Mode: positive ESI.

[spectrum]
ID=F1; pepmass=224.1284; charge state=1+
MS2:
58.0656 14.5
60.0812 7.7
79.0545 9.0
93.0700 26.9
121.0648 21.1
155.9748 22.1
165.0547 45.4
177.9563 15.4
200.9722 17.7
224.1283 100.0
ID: Composition C12H18NO3+; not identified further. Eluted at 0.1 min.
Assigned peaks: 58.0656 C3H8N+; 60.0812 C3H10N+; 79.0545 C6H7+; 93.0700 C7H9+; 121.0648 C8H9O+; 165.0547 C9H9O3+ loss of C3H9N; 224.1283 C12H18NO3+ precursor

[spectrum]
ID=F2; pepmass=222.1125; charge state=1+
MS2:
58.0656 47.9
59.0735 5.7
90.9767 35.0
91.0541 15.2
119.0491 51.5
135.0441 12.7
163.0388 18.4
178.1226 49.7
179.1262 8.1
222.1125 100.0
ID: Composition C12H16NO3+; not identified further. Eluted at 0.2 min.
Structure candidates for C12H16NO3 [M]+, most likely first: C[N+](C)(C)CC(=O)c1ccc(C(=O)O)cc1 (in silico): 9%; C[N+](C)(C)C(C(=O)O)C(=O)c1ccccc1 (in silico): 7%; not listed: 84%
Assigned peaks: 58.0656 C3H8N+; 91.0541 C7H7+; 119.0491 C8H7O+; 135.0441 C8H7O2+ loss of C4H9NO; 163.0388 C9H7O3+ loss of C3H9N; 178.1226 C11H16NO+ loss of CO2; 222.1125 C12H16NO3+ precursor

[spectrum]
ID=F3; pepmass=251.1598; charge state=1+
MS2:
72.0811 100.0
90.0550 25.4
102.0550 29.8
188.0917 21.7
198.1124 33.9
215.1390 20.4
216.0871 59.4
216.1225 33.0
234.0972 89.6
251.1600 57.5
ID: Likely formula C10H22N2O5 ([M+H]+, ion C10H23N2O5+). Eluted at 0.2 min.
Assigned peaks: 72.0811 C4H10N+; 90.0550 C3H8NO2+; 102.0550 C4H8NO2+; 188.0917 C8H14NO4+ loss of C2H9NO; 198.1124 C10H16NO3+ loss of 2 H2O + NH3; 215.1390 C10H19N2O3+ loss of 2 H2O; 216.1225 C10H18NO4+ loss of H2O + NH3; 251.1600 C10H23N2O5+ precursor

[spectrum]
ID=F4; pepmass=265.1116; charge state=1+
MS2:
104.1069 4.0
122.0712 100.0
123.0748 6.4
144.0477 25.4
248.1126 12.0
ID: Composition C12H17N4OS+; not identified further. Likely class: Diazines. Eluted at 0.3 min.
Assigned peaks: 122.0712 C6H8N3+; 144.0477 C6H10NOS+

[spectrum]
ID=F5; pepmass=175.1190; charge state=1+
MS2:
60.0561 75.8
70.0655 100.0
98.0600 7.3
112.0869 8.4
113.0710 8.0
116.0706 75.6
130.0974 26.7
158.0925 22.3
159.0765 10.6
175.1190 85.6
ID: [M+H]+, C6H14N4O2, N=C(N)NCCCC(N)C(=O)O, Arginine [level 2]. Belongs to Carboxylic acids and derivatives. Eluted at 0.3 min.
Assigned peaks: 70.0655 C4H8N+; 98.0600 C5H8NO+ loss of CH7N3O; 112.0869 C5H10N3+ loss of CH5NO2; 113.0710 C5H9N2O+ loss of CH6N2O; 116.0706 C5H10NO2+ (piece *CCCC(N)C(=O)O); 130.0974 C5H12N3O+ loss of CH3NO; 158.0925 C6H12N3O2+ loss of NH3; 175.1190 C6H15N4O2+ precursor

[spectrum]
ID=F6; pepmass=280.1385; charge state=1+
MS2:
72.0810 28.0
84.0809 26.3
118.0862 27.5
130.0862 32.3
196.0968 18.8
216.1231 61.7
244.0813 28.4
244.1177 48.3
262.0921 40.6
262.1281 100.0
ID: Likely formula C11H21NO7 ([M+H]+, ion C11H22NO7+). Eluted at 0.3 min.
Structure candidates for C11H21NO7 [M+H]+, most likely first: CC(C)C(NCC(=O)C(O)C(O)C(O)CO)C(=O)O: 14%; N-(1-Deoxy-1-fructosyl)valine, CC(C)C(NCC1(O)OC(CO)C(O)C1O)C(=O)O: 11%; N-(1-deoxy-fructopyranos-1-yl)-valine betaine, CC(C)C(NCC1(O)OCC(O)C(O)C1O)C(=O)O: 9%; not listed: 66%
Assigned peaks: 72.0810 C4H10N+; 84.0809 C5H10N+; 118.0862 C5H12NO2+; 130.0862 C6H12NO2+; 196.0968 C10H14NO3+ loss of CH8O4; 216.1231 C10H18NO4+ loss of CH2O2 + H2O; 244.1177 C11H18NO5+ loss of 2 H2O; 262.1281 C11H20NO6+ loss of H2O

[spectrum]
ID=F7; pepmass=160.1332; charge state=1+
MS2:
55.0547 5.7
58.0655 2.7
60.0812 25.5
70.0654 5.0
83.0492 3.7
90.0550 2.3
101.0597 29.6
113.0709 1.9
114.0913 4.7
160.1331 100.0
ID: Composition C8H18NO2+; not identified further. Eluted at 0.3 min.
Assigned peaks: 55.0547 C4H7+; 58.0655 C3H8N+; 60.0812 C3H10N+; 70.0654 C4H8N+ loss of C4H10O2; 83.0492 C5H7O+ loss of C3H11NO; 90.0550 C3H8NO2+ loss of C5H10; 101.0597 C5H9O2+ loss of C3H9N; 114.0913 C6H12NO+ loss of C2H6O; 160.1331 C8H18NO2+ precursor

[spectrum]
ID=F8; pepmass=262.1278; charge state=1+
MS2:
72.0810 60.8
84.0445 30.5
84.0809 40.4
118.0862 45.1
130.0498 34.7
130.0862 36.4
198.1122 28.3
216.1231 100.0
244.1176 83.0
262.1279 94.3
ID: Composition C11H20NO6+; not identified further. Eluted at 0.3 min.
Assigned peaks: 72.0810 C4H10N+; 84.0445 C4H6NO+; 84.0809 C5H10N+; 118.0862 C5H12NO2+; 130.0498 C5H8NO3+; 130.0862 C6H12NO2+; 198.1122 C10H16NO3+ loss of CH2O2 + H2O; 216.1231 C10H18NO4+ loss of CH2O2; 244.1176 C11H18NO5+ loss of H2O; 262.1279 C11H20NO6+ precursor

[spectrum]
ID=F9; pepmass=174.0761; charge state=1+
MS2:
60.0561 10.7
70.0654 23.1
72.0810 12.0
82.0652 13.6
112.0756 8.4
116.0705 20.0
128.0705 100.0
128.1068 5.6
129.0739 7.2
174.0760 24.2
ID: Composition C7H12NO4+; not identified further. Eluted at 0.3 min.
Assigned peaks: 70.0654 C4H8N+; 72.0810 C4H10N+; 82.0652 C5H8N+ loss of C2H4O4; 112.0756 C6H10NO+ loss of CH2O3; 116.0705 C5H10NO2+ loss of C2H2O2; 128.0705 C6H10NO2+ loss of CH2O2; 174.0760 C7H12NO4+ precursor

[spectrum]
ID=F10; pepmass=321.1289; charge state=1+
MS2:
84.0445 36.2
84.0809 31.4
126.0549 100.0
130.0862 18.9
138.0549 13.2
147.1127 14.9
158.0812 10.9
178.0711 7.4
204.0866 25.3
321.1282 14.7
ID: Likely formula C12H20N2O8 ([M+H]+, ion C12H21N2O8+). Eluted at 0.3 min.
Assigned peaks: 84.0445 C4H6NO+; 84.0809 C5H10N+; 126.0549 C6H8NO2+; 130.0862 C6H12NO2+; 138.0549 C7H8NO2+; 147.1127 C6H15N2O2+; 158.0812 C7H12NO3+; 178.0711 C6H12NO5+; 204.0866 C8H14NO5+; 321.1282 C12H21N2O8+ precursor

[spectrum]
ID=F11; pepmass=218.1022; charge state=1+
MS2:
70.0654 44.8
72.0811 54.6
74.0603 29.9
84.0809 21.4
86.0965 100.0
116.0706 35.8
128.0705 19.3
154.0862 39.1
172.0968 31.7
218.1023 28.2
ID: Likely formula C9H15NO5 ([M+H]+, ion C9H16NO5+). Likely class: Carboxylic acids and derivatives. Eluted at 0.4 min.
Assigned peaks: 70.0654 C4H8N+; 72.0811 C4H10N+; 74.0603 C3H8NO+; 84.0809 C5H10N+; 86.0965 C5H12N+; 116.0706 C5H10NO2+; 128.0705 C6H10NO2+ loss of C3H6O3; 154.0862 C8H12NO2+ loss of CH2O2 + H2O; 172.0968 C8H14NO3+ loss of CH2O2; 218.1023 C9H16NO5+ precursor

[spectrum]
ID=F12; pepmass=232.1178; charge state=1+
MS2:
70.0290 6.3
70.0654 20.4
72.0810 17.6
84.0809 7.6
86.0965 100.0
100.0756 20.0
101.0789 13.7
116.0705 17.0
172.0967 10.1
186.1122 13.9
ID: Likely formula C10H17NO5 ([M+H]+, ion C10H18NO5+). Likely class: Carboxylic acids and derivatives. Eluted at 0.4 min.
Assigned peaks: 70.0290 C3H4NO+; 70.0654 C4H8N+; 72.0810 C4H10N+; 84.0809 C5H10N+; 86.0965 C5H12N+; 100.0756 C5H10NO+; 116.0705 C5H10NO2+; 172.0967 C8H14NO3+ loss of C2H4O2; 186.1122 C9H16NO3+ loss of CH2O2

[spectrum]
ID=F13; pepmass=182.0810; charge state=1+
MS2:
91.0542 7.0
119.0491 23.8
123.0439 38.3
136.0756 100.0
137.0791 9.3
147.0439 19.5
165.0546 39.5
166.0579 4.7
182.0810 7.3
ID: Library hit: Tyrosine; C9H11NO3; [M+H]+; c1cc(O)ccc1CC(N)C(=O)O. Eluted at 0.4 min.
Assigned peaks: 91.0542 C7H7+ loss of C2H5NO3; 119.0491 C8H7O+ loss of CH5NO2; 123.0439 C7H7O2+ loss of C2H5NO; 136.0756 C8H10NO+ loss of CH2O2; 147.0439 C9H7O2+ loss of H2O + NH3; 165.0546 C9H9O3+ loss of NH3; 182.0810 C9H12NO3+ precursor

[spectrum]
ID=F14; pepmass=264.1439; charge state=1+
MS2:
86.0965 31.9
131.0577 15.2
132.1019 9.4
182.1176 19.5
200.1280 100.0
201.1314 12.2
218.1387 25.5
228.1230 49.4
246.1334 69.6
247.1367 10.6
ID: Level 3: related to the [M+H]+ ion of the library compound, CC(C)CC(NC(C=O)C(O)C(O)C(O)CO)C(=O)O, with -CH2O (-30.0106 Da). So [M+H]+ of C11H21NO6. The link is tentative. Eluted at 0.4 min.
Assigned peaks: 86.0965 C5H12N+; 132.1019 C6H14NO2+; 182.1176 C10H16NO2+ loss of CH6O4; 200.1280 C10H18NO3+ loss of CH2O2 + H2O; 218.1387 C10H20NO4+ loss of CH2O2; 228.1230 C11H18NO4+ loss of 2 H2O; 246.1334 C11H20NO5+ loss of H2O

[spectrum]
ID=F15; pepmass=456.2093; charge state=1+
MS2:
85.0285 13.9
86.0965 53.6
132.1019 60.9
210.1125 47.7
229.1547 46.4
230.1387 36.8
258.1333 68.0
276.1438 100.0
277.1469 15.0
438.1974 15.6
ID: Likely formula C18H33NO12 ([M+H]+, ion C18H34NO12+). Eluted at 0.4 min.
Structure candidates for C18H33NO12 [M+H]+, most likely first: CC(C)CC(NCC1(O)OC(CO)C(OC2OC(CO)C(O)C(O)C2O)C1O)C(=O)O: 10%; CC(C)CC(NCC1(O)OCC(O)C(OC2OC(CO)C(O)C(O)C2O)C1O)C(=O)O: 8%; not listed: 82%
Assigned peaks: 85.0285 C4H5O2+; 86.0965 C5H12N+; 132.1019 C6H14NO2+; 210.1125 C11H16NO3+; 230.1387 C11H20NO4+; 258.1333 C12H20NO5+; 276.1438 C12H22NO6+; 438.1974 C18H32NO11+ loss of H2O

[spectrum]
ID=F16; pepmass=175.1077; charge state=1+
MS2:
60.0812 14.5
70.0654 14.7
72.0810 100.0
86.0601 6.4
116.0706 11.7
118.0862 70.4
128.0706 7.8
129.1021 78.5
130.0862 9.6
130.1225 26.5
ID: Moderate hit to Gly-Val, CC(C)C(NC(=O)CN)C(=O)O; C7H14N2O3 as [M+H]+. The formula is firmer than the structure. Eluted at 0.4 min.
Assigned peaks: 70.0654 C4H8N+; 72.0810 C4H10N+; 116.0706 C5H10NO2+ loss of C2H5NO; 118.0862 C5H12NO2+ loss of C2H3NO; 128.0706 C6H10NO2+ loss of CH5NO; 129.1021 C6H13N2O+ loss of CH2O2; 130.0862 C6H12NO2+ loss of CH3NO

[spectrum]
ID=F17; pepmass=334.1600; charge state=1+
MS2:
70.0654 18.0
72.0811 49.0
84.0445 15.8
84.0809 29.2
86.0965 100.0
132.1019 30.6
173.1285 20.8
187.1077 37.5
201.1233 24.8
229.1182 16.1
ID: Likely formula C13H23N3O7 ([M+H]+, ion C13H24N3O7+). Eluted at 0.4 min.
Structure candidates for C13H23N3O7 [M+H]+, most likely first: Val-Glu-Ser, CC(C)C(N)C(=O)NC(CCC(=O)O)C(=O)NC(CO)C(=O)O: 6%; Glu-Val-Ser, CC(C)C(NC(=O)C(N)CCC(=O)O)C(=O)NC(CO)C(=O)O: 4%; not listed: 90%
Assigned peaks: 70.0654 C4H8N+; 72.0811 C4H10N+; 84.0445 C4H6NO+; 84.0809 C5H10N+; 86.0965 C5H12N+; 132.1019 C6H14NO2+; 173.1285 C8H17N2O2+; 187.1077 C8H15N2O3+; 201.1233 C9H17N2O3+; 229.1182 C10H17N2O4+

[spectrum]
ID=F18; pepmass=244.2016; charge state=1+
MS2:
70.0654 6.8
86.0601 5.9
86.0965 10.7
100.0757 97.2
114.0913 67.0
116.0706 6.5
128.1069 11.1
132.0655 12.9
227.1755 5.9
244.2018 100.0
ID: Composition C12H26N3O2+; not identified further. Eluted at 0.4 min.
Assigned peaks: 70.0654 C4H8N+; 86.0601 C4H8NO+; 86.0965 C5H12N+; 100.0757 C5H10NO+; 114.0913 C6H12NO+; 116.0706 C5H10NO2+; 128.1069 C7H14NO+; 227.1755 C12H23N2O2+ loss of NH3; 244.2018 C12H26N3O2+ precursor

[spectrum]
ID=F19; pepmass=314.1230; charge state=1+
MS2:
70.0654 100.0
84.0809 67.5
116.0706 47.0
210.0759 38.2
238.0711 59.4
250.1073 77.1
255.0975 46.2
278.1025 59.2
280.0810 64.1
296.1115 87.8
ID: Likely formula C14H19NO7 ([M+H]+, ion C14H20NO7+). Eluted at 0.4 min.
Assigned peaks: 70.0654 C4H8N+; 84.0809 C5H10N+; 116.0706 C5H10NO2+; 210.0759 C10H12NO4+; 238.0711 C11H12NO5+ loss of C3H8O2; 250.1073 C13H16NO4+ loss of CH2O2 + H2O; 278.1025 C14H16NO5+ loss of 2 H2O; 280.0810 C13H14NO6+ loss of CH6O; 296.1115 C14H18NO6+ loss of H2O

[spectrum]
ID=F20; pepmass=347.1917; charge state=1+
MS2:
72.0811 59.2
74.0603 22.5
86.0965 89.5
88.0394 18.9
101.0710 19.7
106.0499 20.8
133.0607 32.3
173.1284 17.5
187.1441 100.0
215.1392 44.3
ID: Likely formula C14H26N4O6 ([M+H]+, ion C14H27N4O6+). Eluted at 0.4 min.
Assigned peaks: 72.0811 C4H10N+; 74.0603 C3H8NO+; 86.0965 C5H12N+; 88.0394 C3H6NO2+; 101.0710 C4H9N2O+; 106.0499 C3H8NO3+; 133.0607 C4H9N2O3+; 173.1284 C8H17N2O2+; 187.1441 C9H19N2O2+; 215.1392 C10H19N2O3+

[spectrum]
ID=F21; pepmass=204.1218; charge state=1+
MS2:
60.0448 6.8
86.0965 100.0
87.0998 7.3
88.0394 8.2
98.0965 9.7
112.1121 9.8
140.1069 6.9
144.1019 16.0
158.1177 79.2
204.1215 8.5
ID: Composition C9H18NO4+; not identified further. Likely class: Carboxylic acids and derivatives. May be an in-source fragment. Eluted at 0.4 min.
Assigned peaks: 60.0448 C2H6NO+; 86.0965 C5H12N+; 88.0394 C3H6NO2+; 98.0965 C6H12N+; 112.1121 C7H14N+ loss of C2H4O4; 140.1069 C8H14NO+ loss of CH2O2 + H2O; 144.1019 C7H14NO2+ loss of C2H4O2; 158.1177 C8H16NO2+ loss of CH2O2; 204.1215 C9H18NO4+ precursor

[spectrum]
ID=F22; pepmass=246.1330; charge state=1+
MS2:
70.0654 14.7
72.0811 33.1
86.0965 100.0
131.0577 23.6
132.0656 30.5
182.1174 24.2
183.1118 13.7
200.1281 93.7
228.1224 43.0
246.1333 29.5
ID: Composition C11H20NO5+; not identified further. Likely class: Carboxylic acids and derivatives. Eluted at 0.4 min.
Assigned peaks: 70.0654 C4H8N+; 72.0811 C4H10N+; 86.0965 C5H12N+; 132.0656 C5H10NO3+; 182.1174 C10H16NO2+ loss of CH2O2 + H2O; 200.1281 C10H18NO3+ loss of CH2O2; 228.1224 C11H18NO4+ loss of H2O; 246.1333 C11H20NO5+ precursor

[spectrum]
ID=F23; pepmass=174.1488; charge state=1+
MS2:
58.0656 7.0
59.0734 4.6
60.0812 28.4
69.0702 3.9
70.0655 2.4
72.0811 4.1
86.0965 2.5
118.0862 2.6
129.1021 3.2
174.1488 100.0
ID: Composition C9H20NO2+; not identified further. Eluted at 0.5 min.
Assigned peaks: 58.0656 C3H8N+; 60.0812 C3H10N+; 69.0702 C5H9+; 70.0655 C4H8N+; 72.0811 C4H10N+; 86.0965 C5H12N+ loss of C4H8O2; 118.0862 C5H12NO2+ loss of C4H8; 174.1488 C9H20NO2+ precursor

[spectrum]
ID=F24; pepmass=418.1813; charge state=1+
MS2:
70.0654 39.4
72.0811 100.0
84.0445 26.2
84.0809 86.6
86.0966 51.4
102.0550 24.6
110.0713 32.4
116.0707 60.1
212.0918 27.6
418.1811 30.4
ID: Likely formula C17H27N3O9 ([M+H]+, ion C17H28N3O9+). Likely class: Carboxylic acids and derivatives. Eluted at 0.5 min.
Assigned peaks: 70.0654 C4H8N+; 72.0811 C4H10N+; 84.0445 C4H6NO+; 84.0809 C5H10N+; 86.0966 C5H12N+; 102.0550 C4H8NO2+; 110.0713 C5H8N3+; 116.0707 C5H10NO2+; 212.0918 C10H14NO4+; 418.1811 C17H28N3O9+ precursor

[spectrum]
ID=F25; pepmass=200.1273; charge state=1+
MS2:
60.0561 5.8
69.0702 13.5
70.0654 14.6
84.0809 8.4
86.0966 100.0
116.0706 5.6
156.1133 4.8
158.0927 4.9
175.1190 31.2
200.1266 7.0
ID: Composition C10H18NO3+; not identified further. Eluted at 0.5 min.
Assigned peaks: 69.0702 C5H9+; 70.0654 C4H8N+; 84.0809 C5H10N+; 86.0966 C5H12N+; 116.0706 C5H10NO2+ loss of C5H8O; 200.1266 C10H18NO3+ precursor

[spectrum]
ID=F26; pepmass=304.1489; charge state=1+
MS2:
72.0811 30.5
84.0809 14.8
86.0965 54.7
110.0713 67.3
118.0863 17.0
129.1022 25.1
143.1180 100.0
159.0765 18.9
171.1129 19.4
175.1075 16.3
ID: Likely formula C12H21N3O6 ([M+H]+, ion C12H22N3O6+). Eluted at 0.5 min.
Structure candidates for C12H21N3O6 [M+H]+, most likely first: Gly-Ile-Asp, CCC(C)C(NC(=O)CN)C(=O)NC(CC(=O)O)C(=O)O: 9%; Gly-Leu-Asp, CC(C)CC(NC(=O)CN)C(=O)NC(CC(=O)O)C(=O)O: 4%; not listed: 87%
Assigned peaks: 72.0811 C4H10N+; 84.0809 C5H10N+; 86.0965 C5H12N+; 110.0713 C5H8N3+; 118.0863 C5H12NO2+; 129.1022 C6H13N2O+; 143.1180 C7H15N2O+; 159.0765 C6H11N2O3+; 171.1129 C8H15N2O2+; 175.1075 C7H15N2O3+

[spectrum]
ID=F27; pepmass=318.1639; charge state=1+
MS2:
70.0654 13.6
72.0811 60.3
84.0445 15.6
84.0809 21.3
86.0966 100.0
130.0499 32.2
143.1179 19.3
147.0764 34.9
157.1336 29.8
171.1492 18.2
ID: Likely formula C13H23N3O6 ([M+H]+, ion C13H24N3O6+). Eluted at 0.5 min.
Assigned peaks: 70.0654 C4H8N+; 72.0811 C4H10N+; 84.0445 C4H6NO+; 84.0809 C5H10N+; 86.0966 C5H12N+; 130.0499 C5H8NO3+; 143.1179 C7H15N2O+; 147.0764 C5H11N2O3+; 157.1336 C8H17N2O+; 171.1492 C9H19N2O+

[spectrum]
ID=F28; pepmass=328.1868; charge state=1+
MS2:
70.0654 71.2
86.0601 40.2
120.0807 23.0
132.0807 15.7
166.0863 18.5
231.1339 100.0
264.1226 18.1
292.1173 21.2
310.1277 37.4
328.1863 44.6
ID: Likely formula C15H25N3O5 ([M+H]+, ion C15H26N3O5+). Eluted at 0.5 min.
Structure candidates for C15H25N3O5 [M+H]+, most likely first: CC(C)C(NC(=O)C1CC(O)CN1C(=O)C1CCCN1)C(=O)O (in silico): 15%; not listed: 85%
Assigned peaks: 70.0654 C4H8N+; 86.0601 C4H8NO+; 120.0807 C8H10N+; 132.0807 C9H10N+; 166.0863 C9H12NO2+; 231.1339 C10H19N2O4+ loss of C5H7NO; 264.1226 C14H18NO4+ loss of CH8N2O; 328.1863 C15H26N3O5+ precursor

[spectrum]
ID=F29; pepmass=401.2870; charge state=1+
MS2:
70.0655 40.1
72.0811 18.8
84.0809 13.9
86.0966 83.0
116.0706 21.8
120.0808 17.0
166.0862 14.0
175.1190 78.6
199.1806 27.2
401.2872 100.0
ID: Neutral formula C18H36N6O4 ([M+H]+); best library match leucylisoleucylarginine, SMILES CCC(C)C(NC(=O)C(N)CC(C)C)C(=O)NC(CCCN=C(N)N)C(=O)O. Regioisomers cannot be ruled out by MS2. Eluted at 0.5 min.
Assigned peaks: 70.0655 C4H8N+; 72.0811 C4H10N+; 84.0809 C5H10N+; 86.0966 C5H12N+; 116.0706 C5H10NO2+; 120.0808 C8H10N+; 166.0862 C9H12NO2+; 175.1190 C6H15N4O2+; 199.1806 C11H23N2O+; 401.2872 C18H37N6O4+ precursor

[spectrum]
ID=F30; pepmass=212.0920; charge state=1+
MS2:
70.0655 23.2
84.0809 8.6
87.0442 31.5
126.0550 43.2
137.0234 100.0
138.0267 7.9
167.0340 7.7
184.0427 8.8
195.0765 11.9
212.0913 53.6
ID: Best ion formula, uncertain: C10H14NO4+. Eluted at 0.5 min.
Assigned peaks: 70.0655 C4H8N+; 84.0809 C5H10N+; 87.0442 C4H7O2+; 126.0550 C6H8NO2+ loss of C4H6O2; 137.0234 C7H5O3+ loss of C3H9NO; 167.0340 C8H7O4+ loss of C2H7N; 212.0913 C10H14NO4+ precursor

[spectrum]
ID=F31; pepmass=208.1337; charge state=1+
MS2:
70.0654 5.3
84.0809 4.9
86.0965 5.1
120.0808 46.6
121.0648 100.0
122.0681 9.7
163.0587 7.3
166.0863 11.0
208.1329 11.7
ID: Composition C12H18NO2+; not identified further. Eluted at 0.5 min.
Assigned peaks: 70.0654 C4H8N+; 84.0809 C5H10N+; 86.0965 C5H12N+; 120.0808 C8H10N+ loss of C4H8O2; 121.0648 C8H9O+ loss of C4H9NO; 166.0863 C9H12NO2+ loss of C3H6; 208.1329 C12H18NO2+ precursor

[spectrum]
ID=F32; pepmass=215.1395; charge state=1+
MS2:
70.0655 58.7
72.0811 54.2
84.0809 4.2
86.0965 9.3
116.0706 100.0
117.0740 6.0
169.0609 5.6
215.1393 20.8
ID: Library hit: Valylproline; C10H18N2O3; [M+H]+; CC(C)C(N)C(=O)N1CCCC1C(=O)O. Belongs to Carboxylic acids and derivatives. Eluted at 0.6 min.
Assigned peaks: 70.0655 C4H8N+ pyrrolinium (proline/pyrrolidine immonium); 72.0811 C4H10N+ valine immonium; 84.0809 C5H10N+; 86.0965 C5H12N+; 116.0706 C5H10NO2+ (piece *N1CCCC1C(=O)O); 215.1393 C10H19N2O3+ precursor

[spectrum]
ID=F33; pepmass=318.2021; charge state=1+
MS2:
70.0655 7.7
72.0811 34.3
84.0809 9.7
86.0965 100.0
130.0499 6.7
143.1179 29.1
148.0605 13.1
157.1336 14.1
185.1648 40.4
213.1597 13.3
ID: Likely formula C14H27N3O5 ([M+H]+, ion C14H28N3O5+). Eluted at 0.6 min.
Assigned peaks: 70.0655 C4H8N+; 72.0811 C4H10N+; 84.0809 C5H10N+; 86.0965 C5H12N+; 130.0499 C5H8NO3+; 143.1179 C7H15N2O+; 148.0605 C5H10NO4+; 157.1336 C8H17N2O+; 185.1648 C10H21N2O+; 213.1597 C11H21N2O2+

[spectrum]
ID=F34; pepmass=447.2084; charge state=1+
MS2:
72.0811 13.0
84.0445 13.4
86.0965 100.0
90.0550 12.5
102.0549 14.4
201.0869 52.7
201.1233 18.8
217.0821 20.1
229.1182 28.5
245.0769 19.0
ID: Likely formula C18H30N4O9 ([M+H]+, ion C18H31N4O9+). Likely class: Polypeptides. Eluted at 0.6 min.
Structure candidates for C18H30N4O9 [M+H]+, most likely first: CCC(C)C(N)C(=O)NC(CC(=O)O)C(=O)NC(CCC(=O)O)C(=O)NC(C)C(=O)O (in silico): 15%; not listed: 85%
Assigned peaks: 72.0811 C4H10N+; 84.0445 C4H6NO+; 86.0965 C5H12N+; 90.0550 C3H8NO2+; 102.0549 C4H8NO2+; 201.0869 C8H13N2O4+; 201.1233 C9H17N2O3+; 217.0821 C8H13N2O5+; 229.1182 C10H17N2O4+; 245.0769 C9H13N2O6+

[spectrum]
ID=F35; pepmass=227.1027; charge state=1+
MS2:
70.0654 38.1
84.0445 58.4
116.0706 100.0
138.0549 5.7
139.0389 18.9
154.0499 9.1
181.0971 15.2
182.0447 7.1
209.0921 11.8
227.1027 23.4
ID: Composition C10H15N2O4+; not identified further. Likely class: Carboxylic acids and derivatives. Eluted at 0.6 min.
Assigned peaks: 70.0654 C4H8N+; 84.0445 C4H6NO+; 116.0706 C5H10NO2+; 138.0549 C7H8NO2+ loss of C3H7NO2; 139.0389 C7H7O3+ loss of C3H8N2O; 154.0499 C7H8NO3+ loss of C3H7NO; 181.0971 C9H13N2O2+ loss of CH2O2; 182.0447 C8H8NO4+ loss of C2H7N; 209.0921 C10H13N2O3+ loss of H2O; 227.1027 C10H15N2O4+ precursor

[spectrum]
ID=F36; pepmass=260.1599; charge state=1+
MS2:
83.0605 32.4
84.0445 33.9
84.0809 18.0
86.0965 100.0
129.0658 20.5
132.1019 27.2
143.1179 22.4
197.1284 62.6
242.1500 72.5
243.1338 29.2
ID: Likely formula C11H21N3O4 ([M+H]+, ion C11H22N3O4+). Eluted at 0.6 min.
Structure candidates for C11H21N3O4 [M+H]+, most likely first: Gln-Ile, CCC(C)C(NC(=O)C(N)CCC(N)=O)C(=O)O: 10%; Gln-Leu, CC(C)CC(NC(=O)C(N)CCC(N)=O)C(=O)O: 6%; not listed: 84%
Assigned peaks: 83.0605 C4H7N2+; 84.0445 C4H6NO+; 84.0809 C5H10N+; 86.0965 C5H12N+; 129.0658 C5H9N2O2+; 132.1019 C6H14NO2+; 143.1179 C7H15N2O+; 197.1284 C10H17N2O2+ loss of CH5NO2; 242.1500 C11H20N3O3+ loss of H2O; 243.1338 C11H19N2O4+ loss of NH3

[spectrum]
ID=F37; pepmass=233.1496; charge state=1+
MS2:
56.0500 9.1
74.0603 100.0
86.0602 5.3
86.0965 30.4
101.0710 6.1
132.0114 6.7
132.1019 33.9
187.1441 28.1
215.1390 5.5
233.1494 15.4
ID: Composition C10H21N2O4+; not identified further. Likely class: Carboxylic acids and derivatives. Eluted at 0.6 min.
Assigned peaks: 56.0500 C3H6N+; 74.0603 C3H8NO+; 86.0602 C4H8NO+; 86.0965 C5H12N+; 101.0710 C4H9N2O+; 132.1019 C6H14NO2+; 187.1441 C9H19N2O2+ loss of CH2O2; 215.1390 C10H19N2O3+ loss of H2O; 233.1494 C10H21N2O4+ precursor

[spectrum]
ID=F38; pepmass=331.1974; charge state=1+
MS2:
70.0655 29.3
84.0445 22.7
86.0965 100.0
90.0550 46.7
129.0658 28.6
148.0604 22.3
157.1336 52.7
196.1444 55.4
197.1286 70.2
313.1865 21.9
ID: Likely formula C14H26N4O5 ([M+H]+, ion C14H27N4O5+). Eluted at 0.6 min.
Structure candidates for C14H26N4O5 [M+H]+, most likely first: Gln-Leu-Ala, CC(C)CC(NC(=O)C(N)CCC(N)=O)C(=O)NC(C)C(=O)O: 12%; Gln-Ile-Ala, CCC(C)C(NC(=O)C(N)CCC(N)=O)C(=O)NC(C)C(=O)O: 5%; not listed: 83%
Assigned peaks: 70.0655 C4H8N+; 84.0445 C4H6NO+; 86.0965 C5H12N+; 90.0550 C3H8NO2+; 129.0658 C5H9N2O2+; 148.0604 C5H10NO4+; 157.1336 C8H17N2O+; 196.1444 C10H18N3O+; 197.1286 C10H17N2O2+; 313.1865 C14H25N4O4+ loss of H2O

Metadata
Organism: Mus musculus
Mass spectrometer: Q Exactive
Study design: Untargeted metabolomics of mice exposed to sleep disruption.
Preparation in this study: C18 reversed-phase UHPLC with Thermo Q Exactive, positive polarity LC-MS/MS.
Treatment: sleep disruption (group not specified)
Method: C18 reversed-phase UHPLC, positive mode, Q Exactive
Strain: C57BL/6N
Title: ONR MouseStudy
